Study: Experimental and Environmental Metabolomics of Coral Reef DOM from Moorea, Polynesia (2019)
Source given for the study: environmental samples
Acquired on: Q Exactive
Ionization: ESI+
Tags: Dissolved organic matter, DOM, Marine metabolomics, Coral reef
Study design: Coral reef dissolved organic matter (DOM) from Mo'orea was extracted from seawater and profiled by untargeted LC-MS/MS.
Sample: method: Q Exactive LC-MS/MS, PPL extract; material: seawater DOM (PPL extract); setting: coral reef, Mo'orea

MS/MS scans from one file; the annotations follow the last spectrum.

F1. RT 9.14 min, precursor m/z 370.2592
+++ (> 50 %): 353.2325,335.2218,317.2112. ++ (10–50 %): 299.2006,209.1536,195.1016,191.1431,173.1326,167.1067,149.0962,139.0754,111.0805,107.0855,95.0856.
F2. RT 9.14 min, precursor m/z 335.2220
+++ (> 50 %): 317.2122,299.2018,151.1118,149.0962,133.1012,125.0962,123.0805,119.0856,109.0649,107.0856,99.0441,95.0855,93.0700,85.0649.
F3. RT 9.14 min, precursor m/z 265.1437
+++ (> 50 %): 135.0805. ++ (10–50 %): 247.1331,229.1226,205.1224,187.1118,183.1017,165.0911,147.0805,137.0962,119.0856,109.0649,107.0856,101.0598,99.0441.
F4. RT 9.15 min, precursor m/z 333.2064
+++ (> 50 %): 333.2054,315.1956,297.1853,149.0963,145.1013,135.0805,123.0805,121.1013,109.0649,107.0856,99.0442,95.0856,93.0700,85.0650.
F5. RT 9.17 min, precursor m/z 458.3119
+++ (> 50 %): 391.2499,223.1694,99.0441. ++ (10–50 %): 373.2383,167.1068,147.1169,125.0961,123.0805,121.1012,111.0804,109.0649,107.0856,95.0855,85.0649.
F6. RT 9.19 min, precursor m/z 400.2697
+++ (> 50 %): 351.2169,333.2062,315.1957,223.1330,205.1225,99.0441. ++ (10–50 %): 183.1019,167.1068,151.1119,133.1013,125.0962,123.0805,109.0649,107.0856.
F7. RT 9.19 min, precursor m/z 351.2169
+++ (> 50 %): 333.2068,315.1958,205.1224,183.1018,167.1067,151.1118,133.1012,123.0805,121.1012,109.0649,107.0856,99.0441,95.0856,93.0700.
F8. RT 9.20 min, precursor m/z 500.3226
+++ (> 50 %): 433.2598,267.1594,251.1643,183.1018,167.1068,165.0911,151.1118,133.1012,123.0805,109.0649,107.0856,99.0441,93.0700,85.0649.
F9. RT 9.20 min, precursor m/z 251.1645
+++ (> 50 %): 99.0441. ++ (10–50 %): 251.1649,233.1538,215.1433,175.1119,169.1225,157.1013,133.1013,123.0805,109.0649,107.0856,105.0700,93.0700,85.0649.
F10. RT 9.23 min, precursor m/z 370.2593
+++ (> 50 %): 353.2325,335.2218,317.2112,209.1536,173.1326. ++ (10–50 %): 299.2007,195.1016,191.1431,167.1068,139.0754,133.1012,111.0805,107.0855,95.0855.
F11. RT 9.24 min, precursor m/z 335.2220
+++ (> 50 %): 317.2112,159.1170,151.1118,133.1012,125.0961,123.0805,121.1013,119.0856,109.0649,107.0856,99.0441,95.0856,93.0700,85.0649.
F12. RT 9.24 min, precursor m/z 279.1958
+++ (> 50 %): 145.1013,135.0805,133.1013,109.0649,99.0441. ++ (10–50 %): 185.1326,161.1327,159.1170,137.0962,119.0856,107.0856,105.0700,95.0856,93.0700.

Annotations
F1 (370.2592): Ion C20H36NO5+, likely [M+NH4]+ of C20H32O5; structure open.
Assigned peaks: 95.0856 C7H11+ | 107.0855 C8H11+ | 111.0805 C7H11O+ | 139.0754 C8H11O2+ | 173.1326 C13H17+ | 191.1431 C13H19O+ | 195.1016 C11H15O3+ | 209.1536 C13H21O2+ | 299.2006 C20H27O2+ loss of H9NO3 | 317.2112 C20H29O3+ loss of 2 H2O + NH3 | 335.2218 C20H31O4+ loss of H2O + NH3 | 353.2325 C20H33O5+ loss of NH3
F2 (335.2220): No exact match. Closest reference: FA 18:2;O3 ([M+H-2H2O]+ 293.2111), shifted by +42.0106 (+C2H2O). (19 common, 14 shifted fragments) That gives C20H31O4+. Treat the relationship as a lead only. Possibly an in-source product of F1.
Assigned peaks: 93.0700 C7H9+ | 95.0855 C7H11+ | 107.0856 C8H11+ | 109.0649 C7H9O+ | 119.0856 C9H11+ | 317.2122 C20H29O3+ loss of H2O
F3 (265.1437): Composition C15H21O4+; not identified further.
Assigned peaks: 99.0441 C5H7O2+ | 101.0598 C5H9O2+ | 107.0856 C8H11+ | 109.0649 C7H9O+ | 119.0856 C9H11+ | 147.0805 C10H11O+ | 183.1017 C10H15O3+ loss of C5H6O | 187.1118 C13H15O+ loss of C2H6O3 | 205.1224 C13H17O2+ loss of C2H4O2 | 229.1226 C15H17O2+ loss of 2 H2O | 247.1331 C15H19O3+ loss of H2O
F4 (333.2064): Composition C20H29O4+; not identified further.
Assigned peaks: 85.0650 C5H9O+ | 93.0700 C7H9+ | 95.0856 C7H11+ | 99.0442 C5H7O2+ | 107.0856 C8H11+ | 109.0649 C7H9O+ | 297.1853 C20H25O2+ loss of 2 H2O | 315.1956 C20H27O3+ loss of H2O | 333.2054 C20H29O4+ (precursor)
F5 (458.3119): Ion C24H44NO7+, likely [M+NH4]+ of C24H40O7; structure open.
Assigned peaks: 85.0649 C5H9O+ | 95.0855 C7H11+ | 99.0441 C5H7O2+ | 107.0856 C8H11+ | 109.0649 C7H9O+ | 111.0804 C7H11O+ | 223.1694 C14H23O2+ | 373.2383 C23H33O4+ loss of CH11NO3
F6 (400.2697): Ion C21H38NO6+, likely [M+NH4]+ of C21H34O6; structure open.
Assigned peaks: 99.0441 C5H7O2+ | 107.0856 C8H11+ | 109.0649 C7H9O+ | 183.1019 C10H15O3+ | 205.1225 C13H17O2+ | 223.1330 C13H19O3+ | 315.1957 C20H27O3+ loss of CH11NO3 | 333.2062 C20H29O4+ loss of CH9NO2 | 351.2169 C20H31O5+ loss of CH7NO
F7 (351.2169): Composition C20H31O5+; not identified further.
Assigned peaks: 93.0700 C7H9+ | 95.0856 C7H11+ | 99.0441 C5H7O2+ | 107.0856 C8H11+ | 109.0649 C7H9O+ | 183.1018 C10H15O3+ | 205.1224 C13H17O2+ | 315.1958 C20H27O3+ loss of 2 H2O | 333.2068 C20H29O4+ loss of H2O
F8 (500.3226): Ion C26H46NO8+, likely [M+NH4]+ of C26H42O8; structure open.
Assigned peaks: 85.0649 C5H9O+ | 93.0700 C7H9+ | 99.0441 C5H7O2+ | 107.0856 C8H11+ | 109.0649 C7H9O+ | 183.1018 C10H15O3+ | 251.1643 C15H23O3+ | 267.1594 C15H23O4+ | 433.2598 C25H37O6+ loss of CH9NO2
F9 (251.1645): Composition C15H23O3+; not identified further.
Assigned peaks: 85.0649 C5H9O+ | 93.0700 C7H9+ | 99.0441 C5H7O2+ | 105.0700 C8H9+ | 107.0856 C8H11+ | 109.0649 C7H9O+ | 157.1013 C12H13+ loss of C3H10O3 | 169.1225 C10H17O2+ loss of C5H6O | 175.1119 C12H15O+ loss of C3H8O2 | 215.1433 C15H19O+ loss of 2 H2O | 233.1538 C15H21O2+ loss of H2O | 251.1649 C15H23O3+ (precursor)
F10 (370.2593): Ion C20H36NO5+, likely [M+NH4]+ of C20H32O5; structure open.
Assigned peaks: 95.0855 C7H11+ | 107.0855 C8H11+ | 111.0805 C7H11O+ | 139.0754 C8H11O2+ | 173.1326 C13H17+ | 191.1431 C13H19O+ | 195.1016 C11H15O3+ | 209.1536 C13H21O2+ | 299.2007 C20H27O2+ loss of H9NO3 | 317.2112 C20H29O3+ loss of 2 H2O + NH3 | 335.2218 C20H31O4+ loss of H2O + NH3 | 353.2325 C20H33O5+ loss of NH3
F11 (335.2220): Composition C20H31O4+; not identified further.
Assigned peaks: 85.0649 C5H9O+ | 93.0700 C7H9+ | 95.0856 C7H11+ | 99.0441 C5H7O2+ | 107.0856 C8H11+ | 109.0649 C7H9O+ | 119.0856 C9H11+ | 317.2112 C20H29O3+ loss of H2O
F12 (279.1958): Composition C17H27O3+; not identified further.
Assigned peaks: 93.0700 C7H9+ | 95.0856 C7H11+ | 99.0441 C5H7O2+ | 105.0700 C8H9+ | 107.0856 C8H11+ | 109.0649 C7H9O+ | 119.0856 C9H11+ | 161.1327 C12H17+ | 185.1326 C14H17+ loss of C3H10O3
